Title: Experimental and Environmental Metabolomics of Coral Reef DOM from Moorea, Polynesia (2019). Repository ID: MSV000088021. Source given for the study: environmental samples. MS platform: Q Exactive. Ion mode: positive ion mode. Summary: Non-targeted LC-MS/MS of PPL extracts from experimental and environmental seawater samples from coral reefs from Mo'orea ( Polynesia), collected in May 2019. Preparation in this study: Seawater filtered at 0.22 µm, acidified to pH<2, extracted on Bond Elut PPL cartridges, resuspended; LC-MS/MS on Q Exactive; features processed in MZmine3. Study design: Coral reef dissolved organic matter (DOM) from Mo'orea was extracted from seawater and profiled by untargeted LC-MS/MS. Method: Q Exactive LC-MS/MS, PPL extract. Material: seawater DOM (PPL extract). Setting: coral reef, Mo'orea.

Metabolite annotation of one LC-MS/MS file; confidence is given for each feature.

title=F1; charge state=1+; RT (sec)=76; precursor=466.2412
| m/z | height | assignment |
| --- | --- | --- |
| 87.0556 | 5 | C3H7N2O+ |
| 112.0871 | 7 | C5H10N3+ |
| 115.0866 | 7 | C5H11N2O+ |
| 120.0809 | 26 | C8H10N+ |
| 162.0916 | 6 | C10H12NO+ |
| 172.1087 | 6 | C7H14N3O2+ |
| 173.0927 | 7 | C7H13N2O3+ |
| 207.1127 | 45 | C11H15N2O2+ |
| 215.1135 | 17 | C8H15N4O3+ |
| 235.1085 | 4 | C12H15N2O3+ |
| 287.1508 | 5 | C15H19N4O2+ |
| 409.2185 | 4 | C18H29N6O5+ |
| 448.1371 | 6 |  |
| 466.2425 | 100 | C20H32N7O6+ precursor |
Annotation: Likely formula C20H31N7O6 ([M+H]+, ion C20H32N7O6+). Likely class: Polypeptides. (p = 0.99)

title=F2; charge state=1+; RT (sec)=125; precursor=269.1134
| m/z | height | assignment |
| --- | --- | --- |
| 89.0599 | 8 | C4H9O2+ |
| 101.0600 | 5 | C5H9O2+ |
| 107.0856 | 5 | C8H11+ |
| 110.0601 | 20 | C6H8NO+ |
| 140.0707 | 100 | C7H10NO2+ |
| 149.0963 | 7 | C10H13O+ |
| 168.0657 | 40 | C8H10NO3+ |
| 223.1101 | 5 |  |
| 224.0759 | 7 |  |
| 251.1031 | 11 | C12H15N2O4+ |
| 251.1391 | 4 |  |
| 269.1146 | 12 | C12H17N2O5+ precursor |
Annotation: Likely formula C12H16N2O5 ([M+H]+, ion C12H17N2O5+). (p = 0.86)

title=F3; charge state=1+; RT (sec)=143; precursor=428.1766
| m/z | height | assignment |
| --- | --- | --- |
| 81.0337 | 9 | C5H5O+ |
| 85.0285 | 5 | C4H5O2+ |
| 97.0284 | 5 | C5H5O2+ |
| 99.0442 | 5 | C5H7O2+ |
| 109.0285 | 54 | C6H5O2+ |
| 127.0391 | 100 | C6H7O3+ |
| 130.1592 | 8 |  |
| 169.0497 | 16 | C8H9O4+ |
| 187.0606 | 5 | C8H11O5+ |
| 229.0708 | 28 | C10H13O6+ |
| 289.0916 | 9 |  |
| 347.1128 | 4 |  |
| 393.1208 | 6 |  |
Annotation: Likely formula C16H26O12 ([M+NH4]+, ion C16H30NO12+). (p = 1.00).
Structure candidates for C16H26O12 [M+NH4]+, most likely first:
  CC(=O)OCC1OC(OCC(O)C(O)CO)C(OC(C)=O)C(OC(C)=O)C1O (0.10)
  CC(=O)OCC1OC(OCC(O)C(O)CO)C(O)C(OC(C)=O)C1OC(C)=O (in silico) (0.05)
  not listed (0.85)

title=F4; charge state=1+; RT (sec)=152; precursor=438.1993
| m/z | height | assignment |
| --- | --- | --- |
| 87.0555 | 11 | C3H7N2O+ |
| 101.0711 | 27 | C4H9N2O+ |
| 114.0915 | 91 | C6H12NO+ |
| 120.0809 | 38 | C8H10N+ |
| 129.0659 | 33 | C5H9N2O2+ |
| 130.1591 | 32 | C8H20N+ |
| 162.0913 | 8 | C10H12NO+ |
| 204.0983 | 13 | C7H14N3O4+ |
| 205.0971 | 7 | C11H13N2O2+ |
| 207.1130 | 100 | C11H15N2O2+ |
| 235.1080 | 35 | C12H15N2O3+ |
| 292.1294 | 39 | C14H18N3O4+ |
| 325.1390 | 8 | C15H21N2O6+ |
| 363.1678 | 6 |  |
Annotation: Likely formula C19H27N5O7 ([M+H]+, ion C19H28N5O7+). Likely class: Polypeptides. (p = 0.97).
Structure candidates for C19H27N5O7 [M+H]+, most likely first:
  CC(NC(=O)CNC(=O)C(Cc1ccccc1)NC(=O)C(N)CO)C(=O)NCC(=O)O (in silico) (0.16)
  not listed (0.84)

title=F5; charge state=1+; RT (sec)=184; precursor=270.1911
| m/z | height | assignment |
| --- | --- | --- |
| 89.0598 | 100 | C4H9O2+ |
| 103.0754 | 9 | C5H11O2+ |
| 133.0860 | 37 | C6H13O3+ |
| 147.1017 | 8 | C7H15O3+ |
| 151.0966 | 16 | C6H15O4+ |
| 177.1122 | 10 | C8H17O4+ |
| 195.1228 | 6 | C8H19O5+ |
| 253.1647 | 39 | C11H25O6+ |
Annotation: Likely formula C11H24O6 ([M+NH4]+, ion C11H28NO6+). (p = 0.99).
Structure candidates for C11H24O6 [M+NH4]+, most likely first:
  CC(CO)OCCOCCOCCOCCO (in silico) (0.10)
  CC(O)COCCOCCOCCOCCO (0.10)
  2,5,8,11,14-Pentaoxahexadecan-16-ol, COCCOCCOCCOCCOCCO (0.07)
  not listed (0.73)

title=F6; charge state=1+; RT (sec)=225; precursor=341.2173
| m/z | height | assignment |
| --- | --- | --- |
| 87.0443 | 8 | C4H7O2+ |
| 89.0598 | 100 | C4H9O2+ |
| 109.0650 | 6 | C7H9O+ |
| 133.0860 | 50 | C6H13O3+ |
| 161.0963 | 7 | C11H13O+ |
| 177.1122 | 8 | C8H17O4+ |
| 210.1688 | 6 |  |
| 217.0860 | 7 |  |
| 305.1033 | 6 |  |
| 306.1333 | 6 |  |
| 323.1212 | 7 |  |
| 323.2518 | 17 |  |
| 324.1471 | 9 |  |
| 341.2157 | 22 | C15H33O8+ precursor |
Annotation: Likely formula C15H32O8 ([M+H]+, ion C15H33O8+). (p = 0.95).
Structure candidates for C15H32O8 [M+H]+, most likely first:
  COCCOCCOCCOCCOCCOCCOCCO (0.14)
  not listed (0.86)

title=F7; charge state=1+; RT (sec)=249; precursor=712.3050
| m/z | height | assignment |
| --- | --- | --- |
| 89.0598 | 8 | C4H9O2+ |
| 120.0809 | 100 | C8H10N+ |
| 177.1025 | 28 | C10H13N2O+ |
| 189.1018 | 10 | C11H13N2O+ |
| 205.0976 | 13 | C11H13N2O2+ |
| 217.0975 | 17 | C12H13N2O2+ |
| 274.1187 | 17 | C14H16N3O3+ |
| 279.1496 | 9 | C18H19N2O+ |
| 291.1462 | 10 | C14H19N4O3+ |
| 331.1400 | 13 |  |
| 348.1671 | 13 | C16H22N5O4+ |
| 376.1627 | 10 |  |
| 562.2406 | 10 |  |
| 712.3027 | 9 | C32H42N9O10+ precursor |
Annotation: Likely formula C32H41N9O10 ([M+H]+, ion C32H42N9O10+). (p = 0.97)

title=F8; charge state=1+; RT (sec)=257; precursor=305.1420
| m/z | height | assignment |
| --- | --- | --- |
| 113.0597 | 100 | C6H9O2+ |
| 135.0475 | 49 | C5H11O2S+ |
| 161.0632 | 5 | C7H13O2S+ |
| 305.1421 | 61 | C14H25O5S+ precursor |
Annotation: Ion formula probably C14H25O5S+. (p = 0.58)

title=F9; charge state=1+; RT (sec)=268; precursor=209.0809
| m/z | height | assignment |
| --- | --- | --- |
| 107.0856 | 6 | C8H11+ |
| 109.0649 | 11 | C7H9O+ |
| 123.0441 | 17 | C7H7O2+ |
| 123.0805 | 7 | C8H11O+ |
| 125.0598 | 9 | C7H9O2+ |
| 139.0754 | 14 | C8H11O2+ |
| 149.0599 | 9 | C9H9O2+ |
| 149.0962 | 10 |  |
| 151.0391 | 100 | C8H7O3+ |
| 151.0753 | 17 | C9H11O2+ |
| 167.0704 | 89 | C9H11O3+ |
| 191.0702 | 7 | C11H11O3+ |
| 191.1063 | 8 |  |
| 209.0807 | 13 | C11H13O4+ precursor |
Annotation: Ion formula C11H13O4+; adduct and structure open. (p = 1.00)

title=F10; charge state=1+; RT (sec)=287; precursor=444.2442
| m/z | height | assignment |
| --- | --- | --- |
| 87.0442 | 37 | C4H7O2+ |
| 89.0599 | 83 | C4H9O2+ |
| 99.0442 | 55 | C5H7O2+ |
| 99.0806 | 19 | C6H11O+ |
| 103.0391 | 96 | C4H7O3+ |
| 117.0548 | 38 | C5H9O3+ |
| 127.0755 | 100 | C7H11O2+ |
| 133.0860 | 72 | C6H13O3+ |
| 157.0863 | 59 | C8H13O3+ |
| 201.1118 | 35 | C10H17O4+ |
| 363.1450 | 22 |  |
| 391.1400 | 23 |  |
| 409.1504 | 29 |  |
| 409.2072 | 35 | C18H33O10+ |
Annotation: Likely formula C18H34O11 ([M+NH4]+, ion C18H38NO11+). (p = 0.97)

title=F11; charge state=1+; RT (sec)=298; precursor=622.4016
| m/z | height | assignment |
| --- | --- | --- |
| 87.0442 | 18 | C4H7O2+ |
| 89.0599 | 100 | C4H9O2+ |
| 131.0704 | 5 | C6H11O3+ |
| 133.0861 | 64 | C6H13O3+ |
| 177.1124 | 14 | C8H17O4+ |
Annotation: Likely formula C27H56O14 ([M+NH4]+, ion C27H60NO14+). Likely class: Organooxygen compounds. (p = 0.95).
Structure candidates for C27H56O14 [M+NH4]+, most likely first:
  COCCOCCOCCOCCOCCOCCOCCOCCOCCOCCOCCOCCOCCO (0.30)
  CC(O)COCCOCCOCCOCCOCCOCCOCCOCCOCCOCCOCCOCCO (in silico) (0.04)
  not listed (0.66)

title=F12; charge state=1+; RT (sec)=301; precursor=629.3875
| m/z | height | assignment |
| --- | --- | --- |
| 86.0966 | 70 | C5H12N+ |
| 173.1287 | 76 | C8H17N2O2+ |
| 185.0921 | 5 | C8H13N2O3+ |
| 199.1807 | 23 | C11H23N2O+ |
| 201.1236 | 100 | C9H17N2O3+ |
| 203.1028 | 25 | C8H15N2O4+ |
| 215.1394 | 10 | C10H19N2O3+ |
| 227.1756 | 10 | C12H23N2O2+ |
| 269.1861 | 11 | C14H25N2O3+ |
| 314.2079 | 74 | C15H28N3O4+ |
| 328.2233 | 10 | C16H30N3O4+ |
| 399.2974 | 6 | C20H39N4O4+ |
| 427.2920 | 19 | C21H39N4O5+ |
| 429.2718 | 7 | C20H37N4O6+ |
Annotation: Likely formula C29H52N6O9 ([M+H]+, ion C29H53N6O9+). Likely class: Carboxylic acids and derivatives. (p = 0.95)
